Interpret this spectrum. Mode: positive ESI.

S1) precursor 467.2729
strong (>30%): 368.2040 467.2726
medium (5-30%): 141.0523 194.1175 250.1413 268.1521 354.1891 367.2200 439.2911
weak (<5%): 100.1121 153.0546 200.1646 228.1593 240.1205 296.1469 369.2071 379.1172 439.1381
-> Ion C22H40N2NaO7+, likely [M+Na]+ of C22H40N2O7; structure open. Retention time: 339 s.
Peaks: 467.2726: C22H40N2NaO7+ precursor; 368.2040: C17H31NNaO6+ loss of C5H9NO; 367.2200: C17H32N2NaO5+; 354.1891: C16H29NNaO6+; 296.1469: C13H23NNaO5+; 268.1521: C12H23NNaO4+; 250.1413: C12H21NNaO3+; 240.1205: C10H19NNaO4+; 200.1646: C11H22NO2+; 194.1175: C11H16NO2+; 153.0546: C8H9O3+; 141.0523: C5H10NaO3+; 100.1121: C6H14N+

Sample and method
Sample origin: Alternaria
MS platform: Q Exactive
Study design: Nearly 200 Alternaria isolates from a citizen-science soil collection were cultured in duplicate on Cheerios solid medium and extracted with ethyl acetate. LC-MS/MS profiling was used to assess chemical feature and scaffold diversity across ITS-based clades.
Extract: ethyl acetate
Material: fungal culture extract
Time: 3 weeks
Method: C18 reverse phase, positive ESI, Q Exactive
Data set: Chemical and Genetic Fungal Diversity
MassIVE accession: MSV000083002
